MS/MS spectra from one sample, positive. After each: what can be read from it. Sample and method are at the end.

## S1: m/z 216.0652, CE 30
• 69.070  2
• 83.086  3
• 97.101  2
• 100.076  7
• 141.066  5
• 146.060  12 = C9H8NO+ (C3H2O2 lost)
• 147.092  3
• 159.031  2
• 160.076  10 = C10H10NO+ (C2O2 lost)
• 163.148  4
• 172.076  3 = C11H10NO+ (CO2 lost)
• 174.055  19 = C10H8NO2+ (C2H2O lost)
• 181.159  4
• 188.070  52 = C11H10NO2+ (CO lost)
• 188.107  3
• 198.056  5
• 198.185  2
• 216.065  100 = precursor
Identity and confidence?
Likely formula C12H9NO3 ([M+H]+, ion C12H10NO3+).

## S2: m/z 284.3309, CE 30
• 57.070  2 = C4H9+
• 60.081  8 = C3H10N+
• 71.086  1 = C5H11+
• 85.101  1 = C6H13+ (C13H29N lost)
• 226.856  1
• 284.331  100 = precursor
Best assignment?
Likely formula C19H42N ([M]+, ion C19H42N+). Likely class: Organonitrogen compounds.
Structure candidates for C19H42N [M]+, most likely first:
- cetrimonium, CCCCCCCCCCCCCCCC[N+](C)(C)C 0.18
- not listed 0.82

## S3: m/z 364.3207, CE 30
• 55.054  4 = C4H7+
• 67.054  16 = C5H7+
• 69.070  7 = C5H9+
• 79.054  8 = C6H7+
• 81.070  16 = C6H9+
• 83.086  4 = C6H11+
• 91.054  4 = C7H7+
• 93.070  15 = C7H9+
• 95.086  11 = C7H11+
• 105.070  3 = C8H9+
• 107.086  7 = C8H11+
• 109.101  5 = C8H13+
• 121.101  7 = C9H13+
• 131.049  3 = C9H7O+
• 135.117  3 = C10H15+
• 149.133  2 = C11H17+
• 151.076  2 = C9H11O2+
• 226.849  10
• 305.248  30 = C20H33O2+ (C3H9N lost)
• 364.321  100 = precursor
What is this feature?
Likely formula C23H42NO2 ([M]+, ion C23H42NO2+).

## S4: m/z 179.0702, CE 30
• 43.018  1
• 55.018  5 = C3H3O+ (C7H8O2 lost)
• 65.039  2 = C5H5+ (C5H6O3 lost)
• 79.054  3 = C6H7+ (C4H4O3 lost)
• 81.070  2 = C6H9+ (C4H2O3 lost)
• 91.054  33 = C7H7+ (C3H4O3 lost)
• 93.070  2 = C7H9+ (C3H2O3 lost)
• 95.049  3 = C6H7O+ (C4H4O2 lost)
• 95.085  2 = C7H11+ (C3O3 lost)
• 105.033  6 = C7H5O+ (C3H6O2 lost)
• 105.070  4 = C8H9+ (C2H2O3 lost)
• 109.065  3 = C7H9O+ (C3H2O2 lost)
• 119.049  16 = C8H7O+ (C2H4O2 lost)
• 119.085  8
• 121.028  4 = C7H5O2+ (C3H6O lost)
• 121.065  6 = C8H9O+ (C2H2O2 lost)
• 123.080  2 = C8H11O+ (C2O2 lost)
• 133.065  1
• 133.101  4
• 137.060  5 = C8H9O2+ (C2H2O lost)
• 137.096  4
• 147.044  28 = C9H7O2+ (CH4O lost)
• 147.080  2
• 149.060  8 = C9H9O2+ (CH2O lost)
• 151.075  3 = C9H11O2+ (CO lost)
• 151.111  2
• 161.096  3
• 179.070  100 = precursor
Which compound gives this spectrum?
Composition C10H11O3+; not identified further. Possibly formed in the source.

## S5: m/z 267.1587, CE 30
• 69.070  17 = C5H9+ (C10H14O4 lost)
• 81.070  7 = C6H9+ (C9H14O4 lost)
• 95.086  8 = C7H11+ (C8H12O4 lost)
• 119.085  6 = C9H11+ (C6H12O4 lost)
• 123.080  12 = C8H11O+ (C7H12O3 lost)
• 133.065  12 = C9H9O+ (C6H14O3 lost)
• 135.080  40 = C9H11O+ (C6H12O3 lost)
• 137.060  7 = C8H9O2+ (C7H14O2 lost)
• 147.080  10 = C10H11O+ (C5H12O3 lost)
• 151.075  11 = C9H11O2+ (C6H12O2 lost)
• 161.096  7 = C11H13O+ (C4H10O3 lost)
• 165.091  27 = C10H13O2+ (C5H10O2 lost)
• 175.112  11 = C12H15O+ (C3H8O3 lost)
• 189.127  26 = C13H17O+ (C2H6O3 lost)
• 193.086  18 = C11H13O3+ (C4H10O lost)
• 193.122  21 = C12H17O2+ (C3H6O2 lost)
• 195.102  6 = C11H15O3+ (C4H8O lost)
• 203.110  7
• 207.101  21 = C12H15O3+ (C3H8O lost)
• 207.138  20 = C13H19O2+ (C2H4O2 lost)
• 209.117  8 = C12H17O3+ (C3H6O lost)
• 217.122  32 = C14H17O2+ (CH6O2 lost)
• 221.153  13 = C14H21O2+ (CH2O2 lost)
• 225.148  6 = C13H21O3+ (C2H2O lost)
• 226.846  10
• 235.133  21 = C14H19O3+ (CH4O lost)
• 249.148  57 = C15H21O3+ (H2O lost)
• 267.159  100 = precursor
Identity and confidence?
Composition C15H23O4+; not identified further.

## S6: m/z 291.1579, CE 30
• 81.070  6 = C6H9+
• 93.070  5 = C7H9+ (C10H14O4 lost)
• 95.086  4 = C7H11+ (C10H12O4 lost)
• 107.085  5 = C8H11+ (C9H12O4 lost)
• 115.075  3 = C6H11O2+ (C11H12O2 lost)
• 119.085  4 = C9H11+ (C8H12O4 lost)
• 135.080  7 = C9H11O+ (C8H12O3 lost)
• 147.080  3 = C10H11O+ (C7H12O3 lost)
• 151.075  6 = C9H11O2+ (C8H12O2 lost)
• 163.075  21 = C10H11O2+ (C7H12O2 lost)
• 165.091  6 = C10H13O2+ (C7H10O2 lost)
• 171.117  4 = C13H15+ (C4H8O4 lost)
• 175.075  4 = C11H11O2+ (C6H12O2 lost)
• 175.112  4 = C12H15O+ (C5H8O3 lost)
• 189.091  10 = C12H13O2+ (C5H10O2 lost)
• 189.127  5 = C13H17O+ (C4H6O3 lost)
• 199.111  4 = C14H15O+ (C3H8O3 lost)
• 203.107  7 = C13H15O2+ (C4H8O2 lost)
• 213.127  6 = C15H17O+ (C2H6O3 lost)
• 215.107  6 = C14H15O2+ (C3H8O2 lost)
• 217.122  10 = C14H17O2+ (C3H6O2 lost)
• 231.138  19 = C15H19O2+ (C2H4O2 lost)
• 241.122  11 = C16H17O2+ (CH6O2 lost)
• 259.097  4
• 259.132  33 = C16H19O3+ (CH4O lost)
• 273.148  4 = C17H21O3+ (H2O lost)
• 273.185  3
• 291.158  100 = precursor
Which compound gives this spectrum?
Composition C17H23O4+; not identified further.

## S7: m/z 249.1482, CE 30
• 55.054  14 = C4H7+ (C11H14O3 lost)
• 81.070  5 = C6H9+ (C9H12O3 lost)
• 93.070  5 = C7H9+ (C8H12O3 lost)
• 105.070  6 = C8H9+ (C7H12O3 lost)
• 119.085  7 = C9H11+ (C6H10O3 lost)
• 133.101  7 = C10H13+ (C5H8O3 lost)
• 135.080  27 = C9H11O+ (C6H10O2 lost)
• 135.117  4 = C10H15+ (C5H6O3 lost)
• 147.080  5 = C10H11O+ (C5H10O2 lost)
• 147.117  5 = C11H15+ (C4H6O3 lost)
• 153.055  20 = C8H9O3+ (C7H12 lost)
• 153.127  5 = C10H17O+ (C5H4O2 lost)
• 157.101  6 = C12H13+ (C3H8O3 lost)
• 161.096  7 = C11H13O+ (C4H8O2 lost)
• 165.055  10 = C9H9O3+ (C6H12 lost)
• 165.091  4 = C10H13O2+ (C5H8O lost)
• 171.117  7 = C13H15+ (C2H6O3 lost)
• 175.112  15 = C12H15O+ (C3H6O2 lost)
• 185.154  5
• 189.091  10 = C12H13O2+ (C3H8O lost)
• 189.127  22 = C13H17O+ (C2H4O2 lost)
• 203.107  7 = C13H15O2+ (C2H6O lost)
• 207.101  56 = C12H15O3+ (C3H6 lost)
• 207.138  10 = C13H19O2+ (C2H2O lost)
• 217.122  14 = C14H17O2+ (CH4O lost)
• 226.850  4
• 231.101  6
• 249.148  100 = precursor
What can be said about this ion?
Composition C15H21O3+; not identified further.

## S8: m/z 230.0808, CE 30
• 160.076  8 = C10H10NO+ (C3H2O2 lost)
• 174.091  4
• 202.086  100 = C12H12NO2+ (CO lost)
• 230.081  10 = precursor
Annotation?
Composition C13H12NO3+; not identified further.

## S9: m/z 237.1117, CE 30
• 91.054  7 = C7H7+ (C6H10O4 lost)
• 93.070  4
• 107.085  3
• 119.049  6 = C8H7O+ (C5H10O3 lost)
• 121.065  3
• 135.080  6 = C9H11O+ (C4H6O3 lost)
• 147.044  10 = C9H7O2+ (C4H10O2 lost)
• 149.060  4 = C9H9O2+ (C4H8O2 lost)
• 163.075  10 = C10H11O2+ (C3H6O2 lost)
• 164.042  4
• 177.091  5 = C11H13O2+ (C2H4O2 lost)
• 179.070  100 = C10H11O3+ (C3H6O lost)
• 195.101  3
• 205.086  35 = C12H13O3+ (CH4O lost)
• 237.112  23 = precursor
Which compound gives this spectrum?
Composition C13H17O4+; not identified further.

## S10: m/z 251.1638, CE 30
• 79.054  5 = C6H7+ (C9H16O3 lost)
• 81.070  8 = C6H9+ (C9H14O3 lost)
• 93.070  9 = C7H9+ (C8H14O3 lost)
• 95.086  9 = C7H11+ (C8H12O3 lost)
• 107.085  9 = C8H11+ (C7H12O3 lost)
• 109.101  6 = C8H13+ (C7H10O3 lost)
• 121.065  4 = C8H9O+ (C7H14O2 lost)
• 121.101  6 = C9H13+ (C6H10O3 lost)
• 131.085  4 = C10H11+ (C5H12O3 lost)
• 135.080  54 = C9H11O+ (C6H12O2 lost)
• 135.117  4 = C10H15+ (C5H8O3 lost)
• 149.096  5 = C10H13O+ (C5H10O2 lost)
• 151.075  12 = C9H11O2+ (C6H12O lost)
• 159.117  6 = C12H15+ (C3H8O3 lost)
• 161.060  4
• 173.132  5 = C13H17+ (C2H6O3 lost)
• 177.091  7 = C11H13O2+ (C4H10O lost)
• 177.127  15 = C12H17O+ (C3H6O2 lost)
• 177.164  7 = C13H21+ (C2H2O3 lost)
• 191.107  5 = C12H15O2+ (C3H8O lost)
• 191.143  17 = C13H19O+ (C2H4O2 lost)
• 193.086  22 = C11H13O3+ (C4H10 lost)
• 195.102  17 = C11H15O3+ (C4H8 lost)
• 209.153  19 = C13H21O2+ (C2H2O lost)
• 219.138  12 = C14H19O2+ (CH4O lost)
• 219.174  5
• 233.153  4 = C15H21O2+ (H2O lost)
• 251.164  100 = precursor
What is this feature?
Composition C15H23O3+; not identified further. Possibly formed in the source.

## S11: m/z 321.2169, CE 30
• 55.054  4
• 83.086  9 = C6H11+
• 119.086  3
• 122.096  36 = C8H12N+ (C10H17NO3 lost)
• 126.091  8 = C7H12NO+ (C11H17NO2 lost)
• 136.112  42 = C9H14N+ (C9H15NO3 lost)
• 164.107  3
• 178.123  9 = C11H16NO+ (C7H13NO2 lost)
• 196.133  100 = C11H18NO2+ (C7H11NO lost)
• 226.846  6
• 226.849  5
• 247.180  3
• 261.196  16 = C16H25N2O+ (C2H4O2 lost)
• 303.157  5
• 321.218  61 = precursor
Best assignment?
Ion formula probably C18H29N2O3+.

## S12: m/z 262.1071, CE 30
• 160.076  23 = C10H10NO+ (C4H6O3 lost)
• 202.086  100 = C12H12NO2+ (C2H4O2 lost)
• 220.097  5 = C12H14NO3+ (C2H2O lost)
• 230.081  29 = C13H12NO3+ (CH4O lost)
• 262.107  14 = precursor
Which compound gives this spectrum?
Likely formula C14H15NO4 ([M+H]+, ion C14H16NO4+).

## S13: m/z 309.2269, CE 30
• 57.034  12 = C3H5O+
• 57.070  4
• 59.049  100 = C3H7O+
• 83.086  4
• 89.060  11 = C4H9O2+
• 97.065  3
• 99.080  3
• 117.091  38 = C6H13O2+ (C9H20O4 lost)
• 122.096  15
• 123.100  12
• 124.103  5
• 145.122  5 = C8H17O2+ (C7H16O4 lost)
• 175.133  15 = C9H19O3+ (C6H14O3 lost)
• 182.117  14
• 183.121  26
• 184.123  20
• 226.843  4
• 226.845  6
• 226.849  8
• 233.175  4
• 249.187  8
• 291.196  5
• 309.227  16 = precursor
Identity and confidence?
Likely formula C15H32O6 ([M+H]+, ion C15H33O6+).
Structure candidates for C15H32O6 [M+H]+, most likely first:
- PPG (5), CC(O)COC(C)COC(C)COC(C)COC(C)CO 0.30
- CC(O)COC(C)COCC(C)OCC(C)OCC(C)O 0.19
- CC(O)COCC(C)OC(C)COCC(C)OC(C)CO 0.03
- not listed 0.48

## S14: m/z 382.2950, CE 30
• 71.049  3
• 99.044  100 = C5H7O2+
• 112.076  4 = C6H10NO+
• 302.176  7
• 382.295  55 = precursor
What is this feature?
Composition C22H40NO4+; not identified further.

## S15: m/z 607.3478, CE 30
• 120.081  3
• 124.076  19 = C7H10NO+
• 152.107  4 = C9H14NO+
• 164.071  8 = C9H10NO2+
• 180.102  67 = C10H14NO2+
• 194.117  100 = C11H16NO2+
• 226.844  14
• 226.862  4
• 301.154  3
• 303.170  37 = C17H23N2O3+
• 317.186  55 = C18H25N2O3+
• 357.181  24 = C20H25N2O4+
• 358.188  17 = C20H26N2O4+•
• 482.265  31 = C27H36N3O5+ (C7H11NO lost)
• 607.348  55 = precursor
Identity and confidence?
Likely formula C34H46N4O6 ([M+H]+, ion C34H47N4O6+).

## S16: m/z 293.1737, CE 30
• 81.070  6 = C6H9+
• 85.065  4 = C5H9O+
• 93.070  6 = C7H9+
• 95.086  4 = C7H11+ (C10H14O4 lost)
• 105.070  4 = C8H9+ (C9H16O4 lost)
• 107.086  5 = C8H11+ (C9H14O4 lost)
• 109.065  4 = C7H9O+ (C10H16O3 lost)
• 119.085  4 = C9H11+ (C8H14O4 lost)
• 131.085  4 = C10H11+ (C7H14O4 lost)
• 133.101  4 = C10H13+ (C7H12O4 lost)
• 135.081  6 = C9H11O+ (C8H14O3 lost)
• 145.101  4 = C11H13+ (C6H12O4 lost)
• 149.096  3 = C10H13O+ (C7H12O3 lost)
• 159.117  4 = C12H15+ (C5H10O4 lost)
• 161.096  13 = C11H13O+ (C6H12O3 lost)
• 165.092  4 = C10H13O2+ (C7H12O2 lost)
• 175.112  7 = C12H15O+ (C5H10O3 lost)
• 201.128  6 = C14H17O+ (C3H8O3 lost)
• 215.143  4 = C15H19O+ (C2H6O3 lost)
• 219.138  10 = C14H19O2+ (C3H6O2 lost)
• 233.117  3 = C14H17O3+ (C3H8O lost)
• 233.153  4 = C15H21O2+ (C2H4O2 lost)
• 235.133  12 = C14H19O3+ (C3H6O lost)
• 243.138  4 = C16H19O2+ (CH6O2 lost)
• 261.149  12 = C16H21O3+ (CH4O lost)
• 275.164  15 = C17H23O3+ (H2O lost)
• 275.201  5
• 293.173  100 = precursor
Which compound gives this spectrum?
The ion is best explained as C17H25O4+.

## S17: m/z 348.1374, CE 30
• 97.076  4
• 123.055  7 = C6H7N2O+
• 141.066  41 = C6H9N2O2+
• 180.048  4 = C9H10NOS+ (C8H12N2O2 lost)
• 182.027  4
• 185.071  3
• 216.113  100 = C12H14N3O+ (C5H8O2S lost)
• 224.037  7 = C10H10NO3S+ (C7H12N2 lost)
• 330.127  13 = C17H20N3O2S+ (H2O lost)
• 348.138  81 = precursor
What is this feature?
Ion formula probably C17H22N3O3S+.

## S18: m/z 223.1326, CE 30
• 67.054  7 = C5H7+ (C8H12O3 lost)
• 71.049  5 = C4H7O+ (C9H12O2 lost)
• 72.044  16
• 79.054  5 = C6H7+ (C7H12O3 lost)
• 81.070  6 = C6H9+ (C7H10O3 lost)
• 93.034  7 = C6H5O+ (C7H14O2 lost)
• 93.070  10 = C7H9+ (C6H10O3 lost)
• 95.049  5 = C6H7O+ (C7H12O2 lost)
• 95.086  5 = C7H11+ (C6H8O3 lost)
• 105.070  5 = C8H9+ (C5H10O3 lost)
• 107.049  5 = C7H7O+ (C6H12O2 lost)
• 107.085  10 = C8H11+ (C5H8O3 lost)
• 121.101  6 = C9H13+ (C4H6O3 lost)
• 131.085  9 = C10H11+ (C3H8O3 lost)
• 135.044  16 = C8H7O2+ (C5H12O lost)
• 145.101  11 = C11H13+ (C2H6O3 lost)
• 146.024  8
• 149.060  15 = C9H9O2+ (C4H10O lost)
• 149.096  22 = C10H13O+ (C3H6O2 lost)
• 153.055  14 = C8H9O3+ (C5H10 lost)
• 163.112  13 = C11H15O+ (C2H4O2 lost)
• 163.123  8
• 167.070  12 = C9H11O3+ (C4H8 lost)
• 191.081  10
• 191.107  13 = C12H15O2+ (CH4O lost)
• 205.158  7
• 209.128  5
• 223.133  100 = precursor
Identity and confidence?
Composition C13H19O3+; not identified further.

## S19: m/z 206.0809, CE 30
• 146.060  28 = C9H8NO+ (C2H4O2 lost)
• 148.084  3
• 160.076  100 = C10H10NO+ (CH2O2 lost)
• 174.055  4
• 206.081  58 = precursor
Which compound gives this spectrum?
Composition C11H12NO3+; not identified further.

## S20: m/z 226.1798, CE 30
• 55.054  6 = C4H7+ (C9H17NO2 lost)
• 57.070  4 = C4H9+ (C9H15NO2 lost)
• 67.054  5 = C5H7+ (C8H17NO2 lost)
• 69.070  8 = C5H9+ (C8H15NO2 lost)
• 71.086  3 = C5H11+ (C8H13NO2 lost)
• 79.054  4 = C6H7+ (C7H17NO2 lost)
• 81.070  13 = C6H9+ (C7H15NO2 lost)
• 83.086  14 = C6H11+ (C7H13NO2 lost)
• 93.070  5 = C7H9+ (C6H15NO2 lost)
• 95.086  11 = C7H11+ (C6H13NO2 lost)
• 97.065  3 = C6H9O+ (C7H15NO lost)
• 97.101  8 = C7H13+ (C6H11NO2 lost)
• 100.076  3 = C5H10NO+ (C8H14O lost)
• 107.085  8 = C8H11+ (C5H13NO2 lost)
• 109.101  2 = C8H13+ (C5H11NO2 lost)
• 110.096  2 = C7H12N+ (C6H12O2 lost)
• 111.080  3 = C7H11O+ (C6H13NO lost)
• 114.091  3 = C6H12NO+ (C7H12O lost)
• 121.101  6 = C9H13+ (C4H11NO2 lost)
• 124.112  3 = C8H14N+ (C5H10O2 lost)
• 138.128  2 = C9H16N+ (C4H8O2 lost)
• 163.148  11 = C12H19+ (CH5NO2 lost)
• 173.132  4
• 180.175  20 = C12H22N+ (CH2O2 lost)
• 181.159  4 = C12H21O+ (CH3NO lost)
• 198.185  6
• 208.169  6
• 226.180  100 = precursor
What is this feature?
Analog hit: FA 13:1;O2 | [M+H-H2O]+ | delta -0.9840 | +HN -O. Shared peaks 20, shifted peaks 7. Ion formula C13H24NO2+. Probably O replaced by NH (such as acid to amide); the site is not known. The formula is firmer than the structure. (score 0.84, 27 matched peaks).

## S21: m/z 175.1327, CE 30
• 41.039  5 = C3H5+ (C6H14O3 lost)
• 57.034  20 = C3H5O+ (C6H14O2 lost)
• 59.049  100 = C3H7O+ (C6H12O2 lost)
• 67.054  4 = C5H7+ (C4H12O3 lost)
• 81.070  8 = C6H9+ (C3H10O3 lost)
• 84.081  5
• 85.065  7 = C5H9O+ (C4H10O2 lost)
• 91.054  19 = C7H7+ (C2H12O3 lost)
• 93.070  6 = C7H9+ (C2H10O3 lost)
• 95.049  4
• 95.086  4
• 105.070  24 = C8H9+ (CH10O3 lost)
• 107.049  5
• 115.075  8 = C6H11O2+ (C3H8O lost)
• 117.070  7
• 117.091  10 = C6H13O2+ (C3H6O lost)
• 119.085  24
• 127.076  5 = C7H11O2+ (C2H8O lost)
• 129.070  10
• 130.065  43
• 131.085  15
• 133.065  14
• 133.101  22
• 142.078  5
• 147.080  10
• 147.117  15
• 157.050  5
• 157.101  16
Which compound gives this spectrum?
Likely formula C9H18O3 ([M+H]+, ion C9H19O3+).
Structure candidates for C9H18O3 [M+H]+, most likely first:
- 2,4,6-Triethyl-1,3,5-trioxane, CCC1OC(CC)OC(CC)O1 0.07
- 2-ethyl-4-propyl-1,3-dioxan-5-ol, CCCC1OC(CC)OCC1O 0.05
- not listed 0.88

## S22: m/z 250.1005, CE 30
• 56.049  3
• 61.011  7 = C2H5S+ (C10H11N3O lost)
• 69.045  5 = C3H5N2+ (C9H11NOS lost)
• 83.061  5 = C4H7N2+ (C8H9NOS lost)
• 97.040  3
• 102.037  20 = C4H8NS+ (C8H8N2O lost)
• 104.049  3
• 106.065  5 = C7H8N+ (C5H8N2OS lost)
• 109.039  4 = C5H5N2O+ (C7H11NS lost)
• 127.050  13
• 133.076  6 = C8H9N2+ (C4H7NOS lost)
• 147.092  23 = C9H11N2+ (C3H5NOS lost)
• 157.076  12 = C10H9N2+ (C2H7NOS lost)
• 159.079  32 = C9H9N3+•
• 174.103  80 = C10H12N3+ (C2H4OS lost)
• 175.087  4 = C10H11N2O+ (C2H5NS lost)
• 202.097  100 = C11H12N3O+ (CH4S lost)
• 203.105  4
• 226.852  7
• 233.075  10 = C12H13N2OS+ (NH3 lost)
• 250.101  98 = precursor
What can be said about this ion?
Ion formula probably C12H16N3OS+.
